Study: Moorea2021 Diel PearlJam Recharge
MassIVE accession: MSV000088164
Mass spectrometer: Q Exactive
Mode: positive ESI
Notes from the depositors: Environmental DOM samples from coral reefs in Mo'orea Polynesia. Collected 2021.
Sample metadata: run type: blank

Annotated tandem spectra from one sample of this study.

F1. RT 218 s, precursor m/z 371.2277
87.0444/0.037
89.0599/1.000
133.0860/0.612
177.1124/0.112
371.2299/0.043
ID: Composition C16H35O9+; not identified further. Likely class: Organooxygen compounds.
Assigned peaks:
- m/z 89.0599 C4H9O2+
- m/z 133.0860 C6H13O3+
- m/z 177.1124 C8H17O4+ (C8H18O5 lost)
- m/z 371.2299 C16H35O9+ precursor

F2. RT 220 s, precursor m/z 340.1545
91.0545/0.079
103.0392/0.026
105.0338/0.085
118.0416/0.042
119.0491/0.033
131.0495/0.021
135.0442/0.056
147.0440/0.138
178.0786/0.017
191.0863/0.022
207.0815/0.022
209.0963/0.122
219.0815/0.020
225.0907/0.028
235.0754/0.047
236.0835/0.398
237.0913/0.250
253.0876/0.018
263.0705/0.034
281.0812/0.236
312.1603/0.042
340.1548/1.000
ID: Composition C20H22NO4+; not identified further.
Assigned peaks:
- m/z 91.0545 C7H7+
- m/z 103.0392 C4H7O3+
- m/z 105.0338 C7H5O+
- m/z 118.0416 C8H6O+•
- m/z 119.0491 C8H7O+
- m/z 131.0495 C9H7O+
- m/z 135.0442 C8H7O2+
- m/z 147.0440 C9H7O2+ (C11H15NO2 lost)
- m/z 191.0863 C15H11+ (C5H11NO4 lost)
- m/z 207.0815 C15H11O+ (C5H11NO3 lost)
- m/z 209.0963 C15H13O+ (C5H9NO3 lost)
- m/z 219.0815 C16H11O+ (C4H11NO3 lost)
- m/z 225.0907 C15H13O2+ (C5H9NO2 lost)
- m/z 235.0754 C16H11O2+ (C4H11NO2 lost)
- m/z 236.0835 C16H12O2+•
- m/z 237.0913 C16H13O2+ (C4H9NO2 lost)
- m/z 263.0705 C17H11O3+ (C3H11NO lost)
- m/z 281.0812 C17H13O4+ (C3H9N lost)
- m/z 312.1603 C19H22NO3+ (CO lost)
- m/z 340.1548 C20H22NO4+ precursor

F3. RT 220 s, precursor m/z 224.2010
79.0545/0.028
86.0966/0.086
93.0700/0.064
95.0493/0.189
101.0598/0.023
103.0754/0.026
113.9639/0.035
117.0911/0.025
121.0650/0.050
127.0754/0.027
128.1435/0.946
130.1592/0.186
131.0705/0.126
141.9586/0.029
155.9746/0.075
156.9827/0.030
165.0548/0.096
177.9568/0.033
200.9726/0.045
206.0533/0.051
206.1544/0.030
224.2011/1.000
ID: Likely formula C14H25NO ([M+H]+, ion C14H26NO+).
Assigned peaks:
- m/z 86.0966 C5H12N+ (C9H14O lost)
- m/z 93.0700 C7H9+ (C7H17NO lost)
- m/z 95.0493 C6H7O+ (C8H19N lost)
- m/z 121.0650 C8H9O+ (C6H17N lost)
- m/z 128.1435 C8H18N+ (C6H8O lost)
- m/z 130.1592 C8H20N+ (C6H6O lost)
- m/z 224.2011 C14H26NO+ precursor

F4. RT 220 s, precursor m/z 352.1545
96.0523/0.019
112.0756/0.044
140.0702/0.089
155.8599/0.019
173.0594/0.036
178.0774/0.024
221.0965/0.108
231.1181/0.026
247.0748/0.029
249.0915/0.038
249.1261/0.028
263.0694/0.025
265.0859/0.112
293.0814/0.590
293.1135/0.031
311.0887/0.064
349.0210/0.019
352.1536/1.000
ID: Composition C21H22NO4+; not identified further.
Assigned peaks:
- m/z 112.0756 C6H10NO+
- m/z 140.0702 C7H10NO2+
- m/z 173.0594 C11H9O2+ (C10H13NO2 lost)
- m/z 221.0965 C16H13O+ (C5H9NO3 lost)
- m/z 247.0748 C17H11O2+ (C4H11NO2 lost)
- m/z 249.0915 C17H13O2+ (C4H9NO2 lost)
- m/z 265.0859 C17H13O3+ (C4H9NO lost)
- m/z 293.0814 C18H13O4+ (C3H9N lost)
- m/z 352.1536 C21H22NO4+ precursor

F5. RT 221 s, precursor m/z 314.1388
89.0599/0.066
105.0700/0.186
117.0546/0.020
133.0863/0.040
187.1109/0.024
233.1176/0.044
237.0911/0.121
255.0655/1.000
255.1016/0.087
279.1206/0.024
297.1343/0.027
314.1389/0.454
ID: Composition C18H20NO4+; not identified further.
Assigned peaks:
- m/z 105.0700 C8H9+
- m/z 233.1176 C14H17O3+ (C4H3NO lost)
- m/z 237.0911 C16H13O2+ (C2H7NO2 lost)
- m/z 255.0655 C15H11O4+ (C3H9N lost)
- m/z 255.1016 C16H15O3+ (C2H5NO lost)
- m/z 314.1389 C18H20NO4+ precursor

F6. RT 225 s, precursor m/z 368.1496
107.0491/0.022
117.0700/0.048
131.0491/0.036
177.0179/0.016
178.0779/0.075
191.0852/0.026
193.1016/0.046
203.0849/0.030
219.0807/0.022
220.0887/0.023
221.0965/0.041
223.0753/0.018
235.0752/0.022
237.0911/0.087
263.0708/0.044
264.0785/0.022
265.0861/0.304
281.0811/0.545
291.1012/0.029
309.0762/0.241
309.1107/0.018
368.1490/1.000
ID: Composition C21H22NO5+; not identified further.
Assigned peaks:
- m/z 117.0700 C9H9+
- m/z 131.0491 C9H7O+
- m/z 178.0779 C14H10+•
- m/z 191.0852 C15H11+ (C6H11NO5 lost)
- m/z 193.1016 C15H13+ (C6H9NO5 lost)
- m/z 203.0849 C16H11+ (C5H11NO5 lost)
- m/z 219.0807 C16H11O+ (C5H11NO4 lost)
- m/z 221.0965 C16H13O+ (C5H9NO4 lost)
- m/z 235.0752 C16H11O2+ (C5H11NO3 lost)
- m/z 237.0911 C16H13O2+ (C5H9NO3 lost)
- m/z 263.0708 C17H11O3+ (C4H11NO2 lost)
- m/z 265.0861 C17H13O3+ (C4H9NO2 lost)
- m/z 281.0811 C17H13O4+ (C4H9NO lost)
- m/z 291.1012 C19H15O3+ (C2H7NO2 lost)
- m/z 309.0762 C18H13O5+ (C3H9N lost)
- m/z 368.1490 C21H22NO5+ precursor

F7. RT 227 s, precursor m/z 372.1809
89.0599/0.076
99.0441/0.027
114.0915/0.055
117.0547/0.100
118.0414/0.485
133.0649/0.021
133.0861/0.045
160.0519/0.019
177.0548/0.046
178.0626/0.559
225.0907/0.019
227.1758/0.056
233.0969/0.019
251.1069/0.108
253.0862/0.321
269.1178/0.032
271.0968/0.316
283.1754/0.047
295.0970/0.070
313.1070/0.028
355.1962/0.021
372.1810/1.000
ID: Composition C21H26NO5+; not identified further.
Assigned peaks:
- m/z 99.0441 C5H7O2+
- m/z 114.0915 C6H12NO+
- m/z 117.0547 C5H9O3+
- m/z 118.0414 C8H6O+•
- m/z 177.0548 C10H9O3+ (C11H17NO2 lost)
- m/z 178.0626 C10H10O3+•
- m/z 251.1069 C17H15O2+ (C4H11NO3 lost)
- m/z 253.0862 C16H13O3+ (C5H13NO2 lost)
- m/z 269.1178 C17H17O3+ (C4H9NO2 lost)
- m/z 271.0968 C16H15O4+ (C5H11NO lost)
- m/z 295.0970 C18H15O4+ (C3H11NO lost)
- m/z 313.1070 C18H17O5+ (C3H9N lost)
- m/z 372.1810 C21H26NO5+ precursor

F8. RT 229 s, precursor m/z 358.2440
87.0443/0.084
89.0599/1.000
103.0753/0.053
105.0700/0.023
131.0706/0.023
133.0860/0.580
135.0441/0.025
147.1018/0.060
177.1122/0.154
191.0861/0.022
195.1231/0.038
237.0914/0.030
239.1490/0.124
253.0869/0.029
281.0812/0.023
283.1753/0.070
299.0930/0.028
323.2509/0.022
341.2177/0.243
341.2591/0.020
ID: Likely formula C15H32O8 ([M+NH4]+, ion C15H36NO8+). Likely class: Organooxygen compounds.
Assigned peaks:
- m/z 87.0443 C4H7O2+
- m/z 89.0599 C4H9O2+
- m/z 103.0753 C5H11O2+
- m/z 133.0860 C6H13O3+
- m/z 147.1018 C7H15O3+
- m/z 177.1122 C8H17O4+ (C7H19NO4 lost)
- m/z 239.1490 C10H23O6+ (C5H13NO2 lost)
- m/z 283.1753 C12H27O7+ (C3H9NO lost)
- m/z 341.2177 C15H33O8+ (NH3 lost)
Chance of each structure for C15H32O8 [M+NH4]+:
- COCCOCCOCCOCCOCCOCCOCCO: 0.30
- OCCCOCCOCCOCCOCCOCCOCCO: 0.19
- CC(O)COCCOCCOCCOCCOCCOCCO: 0.17
- CC(CO)OCCOCCOCCOCCOCCOCCO (in silico): 0.03
- not listed: 0.31

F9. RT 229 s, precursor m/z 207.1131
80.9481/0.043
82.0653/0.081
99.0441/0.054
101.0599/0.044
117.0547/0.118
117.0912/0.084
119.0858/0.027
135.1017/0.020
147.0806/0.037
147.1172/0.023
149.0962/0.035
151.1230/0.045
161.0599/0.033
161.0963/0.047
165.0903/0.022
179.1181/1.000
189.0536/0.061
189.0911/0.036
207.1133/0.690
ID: Composition C11H15N2O2+; not identified further.
Assigned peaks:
- m/z 82.0653 C5H8N+ (C6H7NO2 lost)
- m/z 99.0441 C5H7O2+ (C6H8N2 lost)
- m/z 101.0599 C5H9O2+ (C6H6N2 lost)
- m/z 151.1230 C9H15N2+ (C2O2 lost)
- m/z 179.1181 C10H15N2O+ (CO lost)
- m/z 207.1133 C11H15N2O2+ precursor
Chance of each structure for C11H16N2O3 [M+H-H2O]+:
- O=C(O)C1CCCN1C(=O)C1=NCCCC1 (in silico): 0.13
- not listed: 0.87

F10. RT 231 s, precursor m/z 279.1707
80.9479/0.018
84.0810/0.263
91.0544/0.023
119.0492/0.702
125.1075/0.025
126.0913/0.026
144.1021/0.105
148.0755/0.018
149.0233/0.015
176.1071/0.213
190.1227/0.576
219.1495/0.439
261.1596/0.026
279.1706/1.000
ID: Likely formula C15H22N2O3 ([M+H]+, ion C15H23N2O3+). Likely class: Benzene and substituted derivatives.
Assigned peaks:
- m/z 84.0810 C5H10N+ (C10H13NO3 lost)
- m/z 119.0492 C8H7O+ (C7H16N2O2 lost)
- m/z 144.1021 C7H14NO2+ (C8H9NO lost)
- m/z 176.1071 C11H14NO+ (C4H9NO2 lost)
- m/z 190.1227 C12H16NO+ (C3H7NO2 lost)
- m/z 219.1495 C13H19N2O+ (C2H4O2 lost)
- m/z 279.1706 C15H23N2O3+ precursor

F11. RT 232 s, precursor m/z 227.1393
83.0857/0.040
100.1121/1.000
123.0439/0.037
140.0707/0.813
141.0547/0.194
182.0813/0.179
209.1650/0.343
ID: Composition C11H19N2O3+; not identified further.
Assigned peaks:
- m/z 83.0857 C6H11+ (C5H8N2O3 lost)
- m/z 100.1121 C6H14N+ (C5H5NO3 lost)
- m/z 140.0707 C7H10NO2+ (C4H9NO lost)
- m/z 141.0547 C7H9O3+ (C4H10N2 lost)
- m/z 182.0813 C9H12NO3+ (C2H7N lost)

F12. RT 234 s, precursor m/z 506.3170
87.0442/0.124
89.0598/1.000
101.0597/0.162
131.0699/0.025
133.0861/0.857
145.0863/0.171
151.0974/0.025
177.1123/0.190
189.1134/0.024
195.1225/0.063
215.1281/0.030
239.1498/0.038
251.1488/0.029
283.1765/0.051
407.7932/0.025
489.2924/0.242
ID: Likely formula C21H44O12 ([M+NH4]+, ion C21H48NO12+).
Assigned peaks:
- m/z 87.0442 C4H7O2+
- m/z 89.0598 C4H9O2+
- m/z 101.0597 C5H9O2+
- m/z 133.0861 C6H13O3+
- m/z 145.0863 C7H13O3+
- m/z 177.1123 C8H17O4+
- m/z 195.1225 C8H19O5+
- m/z 489.2924 C21H45O12+ (NH3 lost)
Chance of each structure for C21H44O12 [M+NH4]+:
- OCCOCCOCCOCCOCCOCC(O)COCCOCCOCCOCCO (in silico): 0.06
- OCCOCCOCCOCCOCCOCCOCC(O)COCCOCCOCCO (in silico): 0.06
- not listed: 0.88

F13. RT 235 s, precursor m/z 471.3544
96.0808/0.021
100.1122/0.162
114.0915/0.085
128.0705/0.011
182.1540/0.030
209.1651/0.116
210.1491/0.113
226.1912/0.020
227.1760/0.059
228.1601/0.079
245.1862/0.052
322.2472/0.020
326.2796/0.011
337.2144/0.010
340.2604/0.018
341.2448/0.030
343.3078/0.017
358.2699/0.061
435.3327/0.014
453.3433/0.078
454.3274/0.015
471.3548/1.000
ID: Likely formula C24H46N4O5 ([M+H]+, ion C24H47N4O5+).
Assigned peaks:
- m/z 96.0808 C6H10N+
- m/z 100.1122 C6H14N+
- m/z 114.0915 C6H12NO+
- m/z 128.0705 C6H10NO2+
- m/z 182.1540 C11H20NO+
- m/z 209.1651 C12H21N2O+
- m/z 210.1491 C12H20NO2+
- m/z 226.1912 C12H24N3O+
- m/z 227.1760 C12H23N2O2+
- m/z 228.1601 C12H22NO3+
- m/z 245.1862 C12H25N2O3+
- m/z 326.2796 C18H36N3O2+ (C6H11NO3 lost)
- m/z 340.2604 C18H34N3O3+ (C6H13NO2 lost)
- m/z 341.2448 C18H33N2O4+ (C6H14N2O lost)
- m/z 343.3078 C18H39N4O2+ (C6H8O3 lost)
- m/z 358.2699 C18H36N3O4+ (C6H11NO lost)
- m/z 435.3327 C24H43N4O3+ (2 H2O lost)
- m/z 453.3433 C24H45N4O4+ (H2O lost)
- m/z 454.3274 C24H44N3O5+ (NH3 lost)
- m/z 471.3548 C24H47N4O5+ precursor

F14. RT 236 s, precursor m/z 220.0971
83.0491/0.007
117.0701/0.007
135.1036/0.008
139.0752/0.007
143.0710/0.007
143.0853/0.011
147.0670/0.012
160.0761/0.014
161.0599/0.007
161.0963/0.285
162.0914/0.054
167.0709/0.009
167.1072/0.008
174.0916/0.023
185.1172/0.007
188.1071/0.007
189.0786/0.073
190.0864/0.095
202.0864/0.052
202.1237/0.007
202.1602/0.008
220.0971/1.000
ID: Composition C12H14NO3+; not identified further.
Assigned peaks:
- m/z 160.0761 C10H10NO+ (C2H4O2 lost)
- m/z 161.0963 C11H13O+ (CHNO2 lost)
- m/z 162.0914 C10H12NO+ (C2H2O2 lost)
- m/z 174.0916 C11H12NO+ (CH2O2 lost)
- m/z 189.0786 C11H11NO2+•
- m/z 190.0864 C11H12NO2+ (CH2O lost)
- m/z 202.0864 C12H12NO2+ (H2O lost)
- m/z 220.0971 C12H14NO3+ precursor

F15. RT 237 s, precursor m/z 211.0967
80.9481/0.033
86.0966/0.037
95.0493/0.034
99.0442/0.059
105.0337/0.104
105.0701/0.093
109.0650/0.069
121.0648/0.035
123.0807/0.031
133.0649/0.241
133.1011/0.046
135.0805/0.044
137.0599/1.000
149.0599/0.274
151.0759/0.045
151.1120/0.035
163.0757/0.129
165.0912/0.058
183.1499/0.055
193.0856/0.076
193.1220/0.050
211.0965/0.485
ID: Composition C11H15O4+; not identified further.
Assigned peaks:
- m/z 99.0442 C5H7O2+ (C6H8O2 lost)
- m/z 105.0337 C7H5O+ (C4H10O3 lost)
- m/z 105.0701 C8H9+ (C3H6O4 lost)
- m/z 109.0650 C7H9O+ (C4H6O3 lost)
- m/z 133.0649 C9H9O+ (C2H6O3 lost)
- m/z 133.1011 C10H13+ (CH2O4 lost)
- m/z 135.0805 C9H11O+ (C2H4O3 lost)
- m/z 137.0599 C8H9O2+ (C3H6O2 lost)
- m/z 149.0599 C9H9O2+ (C2H6O2 lost)
- m/z 151.0759 C9H11O2+ (C2H4O2 lost)
- m/z 163.0757 C10H11O2+ (CH4O2 lost)
- m/z 165.0912 C10H13O2+ (CH2O2 lost)
- m/z 193.0856 C11H13O3+ (H2O lost)
- m/z 211.0965 C11H15O4+ precursor

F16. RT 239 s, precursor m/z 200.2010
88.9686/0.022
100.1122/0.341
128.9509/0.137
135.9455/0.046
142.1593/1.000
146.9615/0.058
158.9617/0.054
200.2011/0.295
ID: Likely formula C12H25NO ([M+H]+, ion C12H26NO+).
Assigned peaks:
- m/z 100.1122 C6H14N+ (C6H12O lost)
- m/z 142.1593 C9H20N+ (C3H6O lost)
- m/z 200.2011 C12H26NO+ precursor
Chance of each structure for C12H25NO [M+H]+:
- 4-(dibutylamino)butan-2-one, CCCCN(CCCC)CCC(C)=O: 0.11
- not listed: 0.89

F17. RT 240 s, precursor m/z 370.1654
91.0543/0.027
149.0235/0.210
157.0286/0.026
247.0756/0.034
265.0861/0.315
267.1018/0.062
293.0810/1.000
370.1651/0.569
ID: Composition C21H24NO5+; not identified further.
Assigned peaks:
- m/z 149.0235 C8H5O3+
- m/z 265.0861 C17H13O3+ (C4H11NO2 lost)
- m/z 267.1018 C17H15O3+ (C4H9NO2 lost)
- m/z 293.0810 C18H13O4+ (C3H11NO lost)
- m/z 370.1651 C21H24NO5+ precursor

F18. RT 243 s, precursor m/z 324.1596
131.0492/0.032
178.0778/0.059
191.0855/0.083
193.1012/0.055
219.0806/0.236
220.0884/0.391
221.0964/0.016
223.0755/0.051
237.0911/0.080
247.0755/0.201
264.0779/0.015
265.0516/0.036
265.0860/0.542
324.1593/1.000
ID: Composition C20H22NO3+; not identified further.
Assigned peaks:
- m/z 131.0492 C9H7O+ (C11H15NO2 lost)
- m/z 178.0778 C14H10+•
- m/z 191.0855 C15H11+ (C5H11NO3 lost)
- m/z 193.1012 C15H13+ (C5H9NO3 lost)
- m/z 219.0806 C16H11O+ (C4H11NO2 lost)
- m/z 220.0884 C16H12O+•
- m/z 223.0755 C15H11O2+ (C5H11NO lost)
- m/z 237.0911 C16H13O2+ (C4H9NO lost)
- m/z 247.0755 C17H11O2+ (C3H11NO lost)
- m/z 265.0860 C17H13O3+ (C3H9N lost)
- m/z 324.1593 C20H22NO3+ precursor

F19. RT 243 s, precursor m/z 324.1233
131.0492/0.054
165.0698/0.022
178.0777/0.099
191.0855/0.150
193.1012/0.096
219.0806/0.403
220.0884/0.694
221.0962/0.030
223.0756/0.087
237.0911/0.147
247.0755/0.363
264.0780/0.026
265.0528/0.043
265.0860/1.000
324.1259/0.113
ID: Composition C19H18NO4+; not identified further.
Assigned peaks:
- m/z 131.0492 C9H7O+ (C10H11NO3 lost)
- m/z 191.0855 C15H11+ (C4H7NO4 lost)
- m/z 193.1012 C15H13+ (C4H5NO4 lost)
- m/z 219.0806 C16H11O+ (C3H7NO3 lost)
- m/z 220.0884 C16H12O+•
- m/z 223.0756 C15H11O2+ (C4H7NO2 lost)
- m/z 237.0911 C16H13O2+ (C3H5NO2 lost)
- m/z 247.0755 C17H11O2+ (C2H7NO2 lost)
- m/z 265.0860 C17H13O3+ (C2H5NO lost)
- m/z 324.1259 C19H18NO4+ precursor

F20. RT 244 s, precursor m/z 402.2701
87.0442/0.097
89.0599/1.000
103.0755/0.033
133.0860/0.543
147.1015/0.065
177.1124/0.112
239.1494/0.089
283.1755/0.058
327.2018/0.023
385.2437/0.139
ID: Likely formula C17H36O9 ([M+NH4]+, ion C17H40NO9+). Likely class: Organooxygen compounds.
Assigned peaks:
- m/z 87.0442 C4H7O2+
- m/z 89.0599 C4H9O2+
- m/z 133.0860 C6H13O3+
- m/z 147.1015 C7H15O3+
- m/z 177.1124 C8H17O4+
- m/z 239.1494 C10H23O6+ (C7H17NO3 lost)
- m/z 283.1755 C12H27O7+ (C5H13NO2 lost)
- m/z 385.2437 C17H37O9+ (NH3 lost)
Chance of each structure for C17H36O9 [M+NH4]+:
- COCCOCCOCCOCCOCCOCCOCCOCCO: 0.23
- OCCOCCOCCOCCCOCCOCCOCCOCCO (in silico): 0.06
- OCCOCCOCCCOCCOCCOCCOCCOCCO (in silico): 0.03
- not listed: 0.68

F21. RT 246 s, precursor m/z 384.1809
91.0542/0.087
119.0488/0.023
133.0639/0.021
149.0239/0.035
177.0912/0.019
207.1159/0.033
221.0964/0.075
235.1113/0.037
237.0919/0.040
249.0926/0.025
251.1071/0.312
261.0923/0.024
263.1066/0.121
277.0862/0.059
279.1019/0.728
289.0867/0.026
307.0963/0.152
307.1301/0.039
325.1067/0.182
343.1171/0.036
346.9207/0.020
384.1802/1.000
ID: Composition C22H26NO5+; not identified further.
Assigned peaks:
- m/z 91.0542 C7H7+
- m/z 149.0239 C8H5O3+
- m/z 221.0964 C16H13O+ (C6H13NO4 lost)
- m/z 235.1113 C17H15O+ (C5H11NO4 lost)
- m/z 237.0919 C16H13O2+ (C6H13NO3 lost)
- m/z 251.1071 C17H15O2+ (C5H11NO3 lost)
- m/z 263.1066 C18H15O2+ (C4H11NO3 lost)
- m/z 279.1019 C18H15O3+ (C4H11NO2 lost)
- m/z 307.0963 C19H15O4+ (C3H11NO lost)
- m/z 325.1067 C19H17O5+ (C3H9N lost)
- m/z 384.1802 C22H26NO5+ precursor

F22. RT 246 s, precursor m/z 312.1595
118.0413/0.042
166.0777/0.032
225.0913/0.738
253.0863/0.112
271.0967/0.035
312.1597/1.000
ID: Composition C19H22NO3+; not identified further.
Assigned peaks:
- m/z 225.0913 C15H13O2+ (C4H9NO lost)
- m/z 253.0863 C16H13O3+ (C3H9N lost)
- m/z 312.1597 C19H22NO3+ precursor

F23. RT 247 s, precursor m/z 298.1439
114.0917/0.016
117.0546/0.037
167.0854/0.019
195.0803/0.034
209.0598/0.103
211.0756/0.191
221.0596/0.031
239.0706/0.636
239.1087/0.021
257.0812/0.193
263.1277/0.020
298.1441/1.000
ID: Composition C18H20NO3+; not identified further.
Assigned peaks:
- m/z 117.0546 C5H9O3+ (C13H11N lost)
- m/z 195.0803 C14H11O+ (C4H9NO2 lost)
- m/z 209.0598 C14H9O2+ (C4H11NO lost)
- m/z 211.0756 C14H11O2+ (C4H9NO lost)
- m/z 221.0596 C15H9O2+ (C3H11NO lost)
- m/z 239.0706 C15H11O3+ (C3H9N lost)
- m/z 298.1441 C18H20NO3+ precursor

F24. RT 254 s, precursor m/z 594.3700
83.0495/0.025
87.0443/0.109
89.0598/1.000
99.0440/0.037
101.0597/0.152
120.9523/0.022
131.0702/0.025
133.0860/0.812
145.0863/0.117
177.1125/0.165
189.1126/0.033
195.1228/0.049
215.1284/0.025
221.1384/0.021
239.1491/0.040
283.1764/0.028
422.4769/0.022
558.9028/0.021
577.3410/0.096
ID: Likely formula C25H52O14 ([M+NH4]+, ion C25H56NO14+). Likely class: Glycerolipids.
Assigned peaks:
- m/z 87.0443 C4H7O2+
- m/z 89.0598 C4H9O2+
- m/z 101.0597 C5H9O2+
- m/z 133.0860 C6H13O3+
- m/z 145.0863 C7H13O3+
- m/z 177.1125 C8H17O4+
- m/z 195.1228 C8H19O5+
Chance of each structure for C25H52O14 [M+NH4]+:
- OCCOCCOCCOCCOCCOCCOCC(O)COCCOCCOCCOCCOCCO (in silico): 0.07
- OCCOCCOCCOCCOCCOCCOCCOCCOCCOCCOCCOCC(O)CO (in silico): 0.05
- COC(O)COCCOCCOCCOCCOCCOCCOCCOCCOCCOCCOCCO: 0.04
- OCCOCCOCCOCCOCCOCCOCCOCC(O)COCCOCCOCCOCCO (in silico): 0.03
- not listed: 0.81

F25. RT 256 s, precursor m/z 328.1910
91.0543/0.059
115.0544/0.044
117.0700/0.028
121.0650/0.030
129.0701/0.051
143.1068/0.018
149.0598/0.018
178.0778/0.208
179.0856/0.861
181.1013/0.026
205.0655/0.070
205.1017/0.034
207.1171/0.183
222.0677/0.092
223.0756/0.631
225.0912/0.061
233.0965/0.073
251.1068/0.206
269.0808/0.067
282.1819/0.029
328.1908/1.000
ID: Composition C20H26NO3+; not identified further.
Assigned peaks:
- m/z 91.0543 C7H7+
- m/z 115.0544 C9H7+
- m/z 129.0701 C10H9+ (C10H17NO3 lost)
- m/z 178.0778 C14H10+•
- m/z 179.0856 C14H11+ (C6H15NO3 lost)
- m/z 207.1171 C16H15+ (C4H11NO3 lost)
- m/z 225.0912 C15H13O2+ (C5H13NO lost)
- m/z 233.0965 C17H13O+ (C3H13NO2 lost)
- m/z 251.1068 C17H15O2+ (C3H11NO lost)
- m/z 328.1908 C20H26NO3+ precursor
